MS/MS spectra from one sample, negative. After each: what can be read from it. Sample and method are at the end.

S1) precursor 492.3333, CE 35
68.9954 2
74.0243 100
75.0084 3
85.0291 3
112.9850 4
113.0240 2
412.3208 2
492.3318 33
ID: Best ion formula, uncertain: C28H46NO6-. Eluted at 8.4 min.
Assigned peaks: 74.0243 = C2H4NO2- | 492.3318 = C28H46NO6- (precursor)
Candidates for C28H47NO6 [M-H]-, with the chance of each: CCC1C(O)C2C3CCC(C(C)CCC(=O)NCC(=O)O)C3(C)CC(O)C2C2(C)CCC(O)CC12 34% | CC(CC(C)C1CCC2C3C(O)C(C)C4CC(O)CCC4(C)C3CC(O)C12C)C(=O)NCC(=O)O 5% | other 61%

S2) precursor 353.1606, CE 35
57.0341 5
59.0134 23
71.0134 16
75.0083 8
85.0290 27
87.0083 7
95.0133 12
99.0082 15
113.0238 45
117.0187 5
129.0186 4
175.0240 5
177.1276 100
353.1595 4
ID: Ion C18H25O7-, likely [M-H]- of C18H26O7; structure open. Likely class: Organooxygen compounds. Eluted at 8.2 min.
Assigned peaks: 57.0341 = C3H5O- | 59.0134 = C2H3O2- | 71.0134 = C3H3O2- | 75.0083 = C2H3O3- | 85.0290 = C4H5O2- | 87.0083 = C3H3O3- | 95.0133 = C5H3O2- | 99.0082 = C4H3O3- | 113.0238 = C5H5O3- | 117.0187 = C4H5O4- | 175.0240 = C6H7O6- | 177.1276 = C12H17O- | 353.1595 = C18H25O7- (precursor)
Candidates for C18H26O7 [M-H]-, with the chance of each: Propofol .beta.-Glucuronide, CC(C)c1cccc(C(C)C)c1OC1OC(C(=O)O)C(O)C(O)C1O 50% | CCCCCCc1ccc(OC2OC(C(=O)O)C(O)C(O)C2O)cc1 (in silico) 3% | other 47%

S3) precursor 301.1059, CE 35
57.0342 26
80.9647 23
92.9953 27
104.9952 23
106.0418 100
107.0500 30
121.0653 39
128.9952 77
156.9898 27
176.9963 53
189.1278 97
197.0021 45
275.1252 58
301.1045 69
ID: Ion C15H18NaO5-, likely [M+Na-2H]- of C15H20O5; structure open. Likely class: Benzene and substituted derivatives. This ion alone may not settle the call. Eluted at 8.0 min.
Assigned peaks: 57.0342 = C3H5O- | 92.9953 = C3H2NaO2- | 104.9952 = C4H2NaO2- | 106.0418 = C7H6O-• | 107.0500 = C7H7O- | 121.0653 = C8H9O- | 189.1278 = C13H17O- | 301.1045 = C15H18NaO5- (precursor)

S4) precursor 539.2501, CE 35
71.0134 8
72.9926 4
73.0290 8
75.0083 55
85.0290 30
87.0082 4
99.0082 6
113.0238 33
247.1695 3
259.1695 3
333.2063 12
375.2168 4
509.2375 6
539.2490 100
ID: Ion C27H39O11-, likely [M-H]- of C27H40O11; structure open. Likely class: Steroids and steroid derivatives. Eluted at 7.5 min.
Assigned peaks: 71.0134 = C3H3O2- | 72.9926 = C2HO3- | 73.0290 = C3H5O2- | 75.0083 = C2H3O3- | 85.0290 = C4H5O2- | 87.0082 = C3H3O3- | 99.0082 = C4H3O3- | 113.0238 = C5H5O3- | 247.1695 = C16H23O2- | 259.1695 = C17H23O2- | 333.2063 = C20H29O4- | 375.2168 = C22H31O5- | 509.2375 = C26H37O10- | 539.2490 = C27H39O11- (precursor)
Candidates for C27H40O11 [M-H]-, with the chance of each: Tetrahydroaldosterone-3-glucuronide, CC12CCC(OC3OC(C(=O)O)C(O)C(O)C3O)CC1CCC1C2C2CC3(C(O)O2)C(C(=O)CO)CCC13 6% | CC12CCC(OC3OC(C(=O)O)C(O)C(O)C3O)CC1CCC1C2C(=O)CC2(C)C1CCC2(O)C(=O)CO 5% | CC12CCC(O)CC1CCC1C2C(=O)CC2(C)C1CCC2(O)C(=O)COC1OC(C(=O)O)C(O)C(O)C1O 4% | other 85%

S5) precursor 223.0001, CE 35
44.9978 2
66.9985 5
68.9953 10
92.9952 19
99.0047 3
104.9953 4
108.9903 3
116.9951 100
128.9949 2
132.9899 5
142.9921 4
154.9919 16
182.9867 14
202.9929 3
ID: Ion C6H2F7O-, likely [M-H]- of C6H3F7O; structure open. Eluted at 8.3 min.
Assigned peaks: 66.9985 = C4F- | 68.9953 = CF3- | 92.9952 = C3F3- | 116.9951 = C5F3- | 154.9919 = C5F5-

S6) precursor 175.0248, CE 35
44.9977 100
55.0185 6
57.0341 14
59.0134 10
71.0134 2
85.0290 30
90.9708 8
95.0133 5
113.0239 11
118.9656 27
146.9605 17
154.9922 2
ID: Composition C6H7O6-; not identified further. Eluted at 8.0 min.
Assigned peaks: 44.9977 = CHO2- | 55.0185 = C3H3O- | 57.0341 = C3H5O- | 59.0134 = C2H3O2- | 85.0290 = C4H5O2- | 95.0133 = C5H3O2- | 113.0239 = C5H5O3-

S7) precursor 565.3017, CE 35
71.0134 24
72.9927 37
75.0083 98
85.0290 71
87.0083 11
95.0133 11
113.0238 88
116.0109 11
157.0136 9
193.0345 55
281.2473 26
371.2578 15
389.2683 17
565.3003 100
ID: Ion C30H45O10-, likely [M-H]- of C30H46O10; structure open. Likely class: Steroids and steroid derivatives. Eluted at 8.2 min.
Assigned peaks: 71.0134 = C3H3O2- | 72.9927 = C2HO3- | 75.0083 = C2H3O3- | 85.0290 = C4H5O2- | 87.0083 = C3H3O3- | 95.0133 = C5H3O2- | 113.0238 = C5H5O3- | 157.0136 = C6H5O5- | 193.0345 = C6H9O7- | 281.2473 = C18H33O2- | 371.2578 = C24H35O3- | 389.2683 = C24H37O4- | 565.3003 = C30H45O10- (precursor)

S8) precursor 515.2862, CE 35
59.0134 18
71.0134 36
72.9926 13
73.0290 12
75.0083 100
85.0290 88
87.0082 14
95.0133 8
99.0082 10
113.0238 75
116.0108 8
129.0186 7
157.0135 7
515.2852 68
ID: Ion C26H43O10-, likely [M-H]- of C26H44O10; structure open. Eluted at 8.1 min.
Assigned peaks: 59.0134 = C2H3O2- | 71.0134 = C3H3O2- | 72.9926 = C2HO3- | 73.0290 = C3H5O2- | 75.0083 = C2H3O3- | 85.0290 = C4H5O2- | 87.0082 = C3H3O3- | 95.0133 = C5H3O2- | 99.0082 = C4H3O3- | 113.0238 = C5H5O3- | 129.0186 = C5H5O4- | 157.0135 = C6H5O5- | 515.2852 = C26H43O10- (precursor)

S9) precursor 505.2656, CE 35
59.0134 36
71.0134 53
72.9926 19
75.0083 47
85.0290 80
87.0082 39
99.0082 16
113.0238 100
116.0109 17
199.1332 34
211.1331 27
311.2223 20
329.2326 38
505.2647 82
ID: Composition C24H41O11-; not identified further. Eluted at 7.9 min.
Assigned peaks: 59.0134 = C2H3O2- | 71.0134 = C3H3O2- | 72.9926 = C2HO3- | 75.0083 = C2H3O3- | 85.0290 = C4H5O2- | 87.0082 = C3H3O3- | 99.0082 = C4H3O3- | 113.0238 = C5H5O3- | 199.1332 = C11H19O3- | 211.1331 = C12H19O3- | 329.2326 = C18H33O5- | 505.2647 = C24H41O11- (precursor)

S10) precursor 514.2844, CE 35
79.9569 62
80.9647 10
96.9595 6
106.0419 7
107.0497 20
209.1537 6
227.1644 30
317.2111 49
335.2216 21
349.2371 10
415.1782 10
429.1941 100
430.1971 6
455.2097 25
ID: Best ion formula, uncertain: C26H44NO7S-. Eluted at 8.2 min.
Assigned peaks: 80.9647 = HO3S- | 96.9595 = HO4S- | 107.0497 = C7H7O- | 209.1537 = C13H21O2- | 227.1644 = C13H23O3- | 317.2111 = C20H29O3- | 335.2216 = C20H31O4- | 349.2371 = C21H33O4- | 415.1782 = C20H31O7S- | 429.1941 = C21H33O7S- | 455.2097 = C23H35O7S-
Candidates for C26H45NO7S [M-H]-, with the chance of each: CC(CCC(=O)NCCS(=O)(=O)O)C1CCC2C3(O)CCC4CC(O)CCC4(C)C3CC(O)C12C 11% | other 89%

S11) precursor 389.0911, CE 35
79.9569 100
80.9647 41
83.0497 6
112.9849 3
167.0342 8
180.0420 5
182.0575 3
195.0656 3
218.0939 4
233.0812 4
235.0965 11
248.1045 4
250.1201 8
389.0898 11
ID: Best ion formula, uncertain: C16H21O9S-. Eluted at 7.9 min.
Assigned peaks: 80.9647 = HO3S- | 83.0497 = C5H7O- | 167.0342 = C8H7O4- | 233.0812 = C13H13O4- | 235.0965 = C13H15O4- | 389.0898 = C16H21O9S- (precursor)

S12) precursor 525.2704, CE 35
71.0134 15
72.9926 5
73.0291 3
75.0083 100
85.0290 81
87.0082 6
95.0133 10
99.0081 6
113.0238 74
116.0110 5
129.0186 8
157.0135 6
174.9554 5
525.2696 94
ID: Ion C27H41O10-, likely [M-H]- of C27H42O10; structure open. Eluted at 7.6 min.
Assigned peaks: 71.0134 = C3H3O2- | 72.9926 = C2HO3- | 75.0083 = C2H3O3- | 85.0290 = C4H5O2- | 87.0082 = C3H3O3- | 95.0133 = C5H3O2- | 99.0081 = C4H3O3- | 113.0238 = C5H5O3- | 129.0186 = C5H5O4- | 157.0135 = C6H5O5- | 525.2696 = C27H41O10- (precursor)

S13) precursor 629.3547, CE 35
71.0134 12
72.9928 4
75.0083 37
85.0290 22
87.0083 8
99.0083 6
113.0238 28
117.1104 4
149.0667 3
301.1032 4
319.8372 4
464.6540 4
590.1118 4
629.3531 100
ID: Ion C32H53O12-; neutral C32H54O12, RDBE 6; structure open. Eluted at 7.8 min.
Assigned peaks: 71.0134 = C3H3O2- | 72.9928 = C2HO3- | 75.0083 = C2H3O3- | 85.0290 = C4H5O2- | 87.0083 = C3H3O3- | 99.0083 = C4H3O3- | 113.0238 = C5H5O3- | 629.3531 = C32H53O12- (precursor)

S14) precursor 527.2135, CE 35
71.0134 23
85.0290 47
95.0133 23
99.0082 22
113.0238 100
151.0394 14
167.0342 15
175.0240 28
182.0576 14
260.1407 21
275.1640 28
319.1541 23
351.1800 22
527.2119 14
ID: Ion C25H35O12-, likely [M-H]- of C25H36O12; structure open. Eluted at 7.8 min.
Assigned peaks: 71.0134 = C3H3O2- | 85.0290 = C4H5O2- | 95.0133 = C5H3O2- | 99.0082 = C4H3O3- | 113.0238 = C5H5O3- | 151.0394 = C8H7O3- | 167.0342 = C8H7O4- | 175.0240 = C6H7O6- | 182.0576 = C9H10O4-• | 260.1407 = C16H20O3-• | 275.1640 = C17H23O3- | 319.1541 = C18H23O5- | 351.1800 = C19H27O6- | 527.2119 = C25H35O12- (precursor)

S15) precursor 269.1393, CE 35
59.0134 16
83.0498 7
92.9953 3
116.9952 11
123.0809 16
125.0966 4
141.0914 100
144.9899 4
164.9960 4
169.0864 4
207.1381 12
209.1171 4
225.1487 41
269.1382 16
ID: Composition C14H21O5-; not identified further. Eluted at 7.9 min.
Assigned peaks: 59.0134 = C2H3O2- | 83.0498 = C5H7O- | 123.0809 = C8H11O- | 125.0966 = C8H13O- | 141.0914 = C8H13O2- | 169.0864 = C9H13O3- | 207.1381 = C13H19O2- | 225.1487 = C13H21O3- | 269.1382 = C14H21O5- (precursor)

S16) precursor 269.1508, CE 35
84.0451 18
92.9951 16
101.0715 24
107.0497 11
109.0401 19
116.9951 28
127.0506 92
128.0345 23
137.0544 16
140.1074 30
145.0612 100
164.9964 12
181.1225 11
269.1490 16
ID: Composition C13H21N2O4-; not identified further. Likely class: Carboxylic acids and derivatives. Eluted at 7.4 min.
Assigned peaks: 84.0451 = C4H6NO- | 101.0715 = C4H9N2O- | 107.0497 = C7H7O- | 109.0401 = C5H5N2O- | 127.0506 = C5H7N2O2- | 128.0345 = C5H6NO3- | 140.1074 = C8H14NO- | 145.0612 = C5H9N2O3- | 181.1225 = C11H17O2- | 269.1490 = C13H21N2O4- (precursor)

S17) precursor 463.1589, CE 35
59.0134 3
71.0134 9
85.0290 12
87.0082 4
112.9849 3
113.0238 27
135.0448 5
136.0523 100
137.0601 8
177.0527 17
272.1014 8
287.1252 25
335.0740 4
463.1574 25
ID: Ion C21H28NaO10-, likely [M+Na-2H]- of C21H30O10; structure open. Likely class: Organooxygen compounds. This ion alone may not settle the call. Eluted at 7.8 min.
Assigned peaks: 71.0134 = C3H3O2- | 85.0290 = C4H5O2- | 87.0082 = C3H3O3- | 113.0238 = C5H5O3- | 135.0448 = C8H7O2- | 136.0523 = C8H8O2-• | 137.0601 = C8H9O2- | 177.0527 = C8H10NaO3- | 287.1252 = C15H20NaO4- | 335.0740 = C14H16NaO8- | 463.1574 = C21H28NaO10- (precursor)

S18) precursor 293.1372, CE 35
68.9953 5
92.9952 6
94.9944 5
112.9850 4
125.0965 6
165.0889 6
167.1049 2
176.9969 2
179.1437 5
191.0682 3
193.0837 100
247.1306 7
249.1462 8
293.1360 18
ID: Composition C14H22NaO5-; not identified further. This ion alone may not settle the call. Eluted at 8.1 min.
Assigned peaks: 68.9953 = CH2NaO2- | 92.9952 = C3H2NaO2- | 112.9850 = C2H2NaO4- | 125.0965 = C8H13O- | 165.0889 = C8H14NaO2- | 179.1437 = C12H19O- | 193.0837 = C9H14NaO3- | 247.1306 = C13H20NaO3- | 249.1462 = C13H22NaO3- | 293.1360 = C14H22NaO5- (precursor)

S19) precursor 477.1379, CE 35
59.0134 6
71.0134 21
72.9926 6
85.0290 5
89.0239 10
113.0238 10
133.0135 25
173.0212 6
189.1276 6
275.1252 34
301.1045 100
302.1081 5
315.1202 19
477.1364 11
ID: Ion C21H26NaO11-, likely [M+Na-2H]- of C21H28O11; structure open. This ion alone may not settle the call. Eluted at 8.0 min.
Assigned peaks: 59.0134 = C2H3O2- | 71.0134 = C3H3O2- | 72.9926 = C2HO3- | 85.0290 = C4H5O2- | 89.0239 = C3H5O3- | 113.0238 = C5H5O3- | 133.0135 = C4H5O5- | 173.0212 = C8H6NaO3- | 189.1276 = C13H17O- | 275.1252 = C14H20NaO4- | 301.1045 = C15H18NaO5- | 315.1202 = C16H20NaO5- | 477.1364 = C21H26NaO11- (precursor)

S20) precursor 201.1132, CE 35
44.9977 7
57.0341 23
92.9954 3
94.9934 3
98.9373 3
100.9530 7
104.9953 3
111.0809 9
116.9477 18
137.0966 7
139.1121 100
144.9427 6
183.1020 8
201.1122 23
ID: [M-H]- of C10H18O4. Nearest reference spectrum Sebacic acid, O=C(O)CCCCCCCCC(=O)O; the fit is partial, so an isomer is as likely. (Lipids and lipid-like molecules > Fatty Acyls). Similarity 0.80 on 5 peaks. Eluted at 7.7 min.
Assigned peaks: 57.0341 = C3H5O- | 111.0809 = C7H11O- | 137.0966 = C9H13O- | 139.1121 = C9H15O- | 183.1020 = C10H15O3- | 201.1122 = C10H17O4- (precursor)

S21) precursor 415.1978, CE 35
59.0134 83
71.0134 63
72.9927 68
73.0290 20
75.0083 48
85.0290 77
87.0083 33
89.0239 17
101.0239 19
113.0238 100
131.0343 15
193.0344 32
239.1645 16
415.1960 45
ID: Ion C20H31O9-, likely [M-H]- of C20H32O9; structure open. Eluted at 8.0 min.
Assigned peaks: 59.0134 = C2H3O2- | 71.0134 = C3H3O2- | 72.9927 = C2HO3- | 73.0290 = C3H5O2- | 75.0083 = C2H3O3- | 85.0290 = C4H5O2- | 87.0083 = C3H3O3- | 89.0239 = C3H5O3- | 101.0239 = C4H5O3- | 113.0238 = C5H5O3- | 131.0343 = C5H7O4- | 193.0344 = C6H9O7- | 239.1645 = C14H23O3- | 415.1960 = C20H31O9- (precursor)

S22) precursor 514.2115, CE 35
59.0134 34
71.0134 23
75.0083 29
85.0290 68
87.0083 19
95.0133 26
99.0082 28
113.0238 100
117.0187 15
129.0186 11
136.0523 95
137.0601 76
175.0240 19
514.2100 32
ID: Formula only (level 4): C24H37NO9S, [M-H]-. Eluted at 7.9 min.
Assigned peaks: 59.0134 = C2H3O2- | 71.0134 = C3H3O2- | 75.0083 = C2H3O3- | 85.0290 = C4H5O2- | 87.0083 = C3H3O3- | 95.0133 = C5H3O2- | 99.0082 = C4H3O3- | 113.0238 = C5H5O3- | 117.0187 = C4H5O4- | 129.0186 = C5H5O4- | 136.0523 = C8H8O2-• | 137.0601 = C8H9O2- | 175.0240 = C6H7O6- | 514.2100 = C24H36NO9S- (precursor)

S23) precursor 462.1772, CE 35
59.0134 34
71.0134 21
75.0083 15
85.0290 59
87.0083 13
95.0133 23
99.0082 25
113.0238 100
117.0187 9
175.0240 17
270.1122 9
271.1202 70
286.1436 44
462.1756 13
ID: Ion C23H28NO9-, likely [M-H]- of C23H29NO9; structure open. Eluted at 7.6 min.
Assigned peaks: 59.0134 = C2H3O2- | 71.0134 = C3H3O2- | 75.0083 = C2H3O3- | 85.0290 = C4H5O2- | 87.0083 = C3H3O3- | 95.0133 = C5H3O2- | 99.0082 = C4H3O3- | 113.0238 = C5H5O3- | 117.0187 = C4H5O4- | 175.0240 = C6H7O6- | 270.1122 = C16H16NO3- | 271.1202 = C16H17NO3-• | 286.1436 = C17H20NO3- | 462.1756 = C23H28NO9- (precursor)

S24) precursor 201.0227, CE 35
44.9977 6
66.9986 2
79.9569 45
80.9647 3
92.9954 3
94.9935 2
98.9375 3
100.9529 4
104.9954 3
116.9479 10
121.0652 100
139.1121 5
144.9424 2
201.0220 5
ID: Ion C8H9O4S-, likely [M-H]- of C8H10O4S; structure open. Likely class: Organic sulfuric acids and derivatives. Eluted at 7.9 min.
Assigned peaks: 44.9977 = CHO2- | 121.0652 = C8H9O- | 201.0220 = C8H9O4S- (precursor)
Candidates for C8H10O4S [M-H]-, with the chance of each: 4-ethylphenyl hydrogen sulfate, CCc1ccc(OS(=O)(=O)O)cc1 9% | 2,4-dimethylphenyl hydrogen sulfate, Cc1ccc(OS(=O)(=O)O)c(C)c1 7% | (3,4-dimethylphenyl) hydrogen sulfate, Cc1ccc(OS(=O)(=O)O)cc1C (in silico) 6% | 2,5-dimethylphenyl hydrogen sulfate, Cc1ccc(C)c(OS(=O)(=O)O)c1 5% | other 73%

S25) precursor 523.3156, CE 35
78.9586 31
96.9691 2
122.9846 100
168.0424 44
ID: Lipid SM 18:1;O2 (C23H47N2O6P, [M+HCOO]-); chains and positions are not fixed. Eluted at 8.3 min.
Assigned peaks: 78.9586 = O3P- | 122.9846 = C2H4O4P- | 168.0424 = C4H11NO4P-

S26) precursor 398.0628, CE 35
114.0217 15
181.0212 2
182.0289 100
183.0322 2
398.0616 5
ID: Ion C16H14F2N3O5S-, likely [M-H]- of C16H15F2N3O5S; structure open. Likely class: Benzimidazoles. Eluted at 7.8 min.
Assigned peaks: 182.0289 = C5H9FNO3S- | 398.0616 = C16H14F2N3O5S- (precursor)
Candidates for C16H15F2N3O5S [M-H]-, with the chance of each: COc1ccnc(CS(=O)(=O)c2nc3ccc(OC(F)F)cc3[nH]2)c1OC 53% | other 47%

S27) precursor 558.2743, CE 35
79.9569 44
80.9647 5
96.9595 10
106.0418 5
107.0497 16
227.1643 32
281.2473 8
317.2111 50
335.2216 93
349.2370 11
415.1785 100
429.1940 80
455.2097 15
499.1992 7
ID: Formula only (level 4): ion C27H44NO9S-; adduct uncertain. Eluted at 8.2 min.
Assigned peaks: 80.9647 = HO3S- | 96.9595 = HO4S- | 107.0497 = C7H7O- | 227.1643 = C13H23O3- | 281.2473 = C18H33O2- | 317.2111 = C20H29O3- | 335.2216 = C20H31O4- | 349.2370 = C21H33O4- | 415.1785 = C20H31O7S- | 429.1940 = C21H33O7S- | 455.2097 = C23H35O7S- | 499.1992 = C24H35O9S-

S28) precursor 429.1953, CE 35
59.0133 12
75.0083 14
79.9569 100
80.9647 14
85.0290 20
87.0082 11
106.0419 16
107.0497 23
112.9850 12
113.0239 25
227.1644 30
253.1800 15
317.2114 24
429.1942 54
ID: Level 4: C21H33O7S-. May be an in-source fragment of S27. Eluted at 8.2 min.
Assigned peaks: 59.0133 = C2H3O2- | 75.0083 = C2H3O3- | 80.9647 = HO3S- | 85.0290 = C4H5O2- | 87.0082 = C3H3O3- | 106.0419 = C7H6O-• | 107.0497 = C7H7O- | 113.0239 = C5H5O3- | 227.1644 = C13H23O3- | 253.1800 = C15H25O3- | 317.2114 = C20H29O3- | 429.1942 = C21H33O7S- (precursor)

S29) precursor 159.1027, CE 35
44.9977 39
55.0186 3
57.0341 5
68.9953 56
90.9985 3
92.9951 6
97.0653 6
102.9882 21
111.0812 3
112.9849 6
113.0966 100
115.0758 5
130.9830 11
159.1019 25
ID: Composition C8H15O3-; not identified further. Eluted at 8.1 min.
Assigned peaks: 44.9977 = CHO2- | 57.0341 = C3H5O- | 97.0653 = C6H9O- | 113.0966 = C7H13O- | 115.0758 = C6H11O2- | 159.1019 = C8H15O3- (precursor)

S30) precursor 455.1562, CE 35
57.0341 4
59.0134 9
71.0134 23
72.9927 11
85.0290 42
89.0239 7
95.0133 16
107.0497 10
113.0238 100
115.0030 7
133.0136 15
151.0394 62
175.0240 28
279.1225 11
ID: Composition C21H27O11-; not identified further. Eluted at 8.0 min.
Assigned peaks: 57.0341 = C3H5O- | 59.0134 = C2H3O2- | 71.0134 = C3H3O2- | 72.9927 = C2HO3- | 85.0290 = C4H5O2- | 89.0239 = C3H5O3- | 95.0133 = C5H3O2- | 107.0497 = C7H7O- | 113.0238 = C5H5O3- | 115.0030 = C4H3O4- | 133.0136 = C4H5O5- | 151.0394 = C8H7O3- | 175.0240 = C6H7O6- | 279.1225 = C15H19O5-

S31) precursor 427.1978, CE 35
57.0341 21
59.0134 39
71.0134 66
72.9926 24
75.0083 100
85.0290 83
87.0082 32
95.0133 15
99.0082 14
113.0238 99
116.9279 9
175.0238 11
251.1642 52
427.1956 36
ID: Ion C21H31O9-, likely [M-H]- of C21H32O9; structure open. Eluted at 8.1 min.
Assigned peaks: 57.0341 = C3H5O- | 59.0134 = C2H3O2- | 71.0134 = C3H3O2- | 72.9926 = C2HO3- | 75.0083 = C2H3O3- | 85.0290 = C4H5O2- | 87.0082 = C3H3O3- | 95.0133 = C5H3O2- | 99.0082 = C4H3O3- | 113.0238 = C5H5O3- | 175.0238 = C6H7O6- | 251.1642 = C15H23O3- | 427.1956 = C21H31O9- (precursor)

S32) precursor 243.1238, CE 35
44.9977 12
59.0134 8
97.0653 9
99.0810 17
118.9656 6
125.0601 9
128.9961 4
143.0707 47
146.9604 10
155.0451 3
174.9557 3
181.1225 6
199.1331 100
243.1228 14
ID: Ion C12H19O5-, likely [M-H]- of C12H20O5; structure open. Eluted at 7.4 min.
Assigned peaks: 44.9977 = CHO2- | 59.0134 = C2H3O2- | 97.0653 = C6H9O- | 99.0810 = C6H11O- | 125.0601 = C7H9O2- | 143.0707 = C7H11O3- | 181.1225 = C11H17O2- | 199.1331 = C11H19O3- | 243.1228 = C12H19O5- (precursor)

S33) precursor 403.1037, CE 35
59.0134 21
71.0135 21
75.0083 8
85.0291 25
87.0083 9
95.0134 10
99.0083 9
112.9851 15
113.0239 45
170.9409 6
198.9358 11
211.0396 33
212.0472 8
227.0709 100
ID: Ion C20H19O9-, likely [M-H]- of C20H20O9; structure open. Eluted at 7.6 min.
Assigned peaks: 59.0134 = C2H3O2- | 71.0135 = C3H3O2- | 75.0083 = C2H3O3- | 85.0291 = C4H5O2- | 87.0083 = C3H3O3- | 95.0134 = C5H3O2- | 99.0083 = C4H3O3- | 113.0239 = C5H5O3- | 211.0396 = C13H7O3- | 227.0709 = C14H11O3-

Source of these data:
Source: Homo sapiens
Acquired on: Thermo Orbitrap Fusion Lumos Tribrid
Preparation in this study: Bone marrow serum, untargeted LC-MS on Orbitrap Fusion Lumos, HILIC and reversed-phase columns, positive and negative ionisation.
Treatment: CD19 CAR T cell therapy
Method: reversed-phase negative
Clinical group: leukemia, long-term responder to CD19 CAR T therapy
Material: bone marrow serum
Time: day 28 after CAR T infusion
Title: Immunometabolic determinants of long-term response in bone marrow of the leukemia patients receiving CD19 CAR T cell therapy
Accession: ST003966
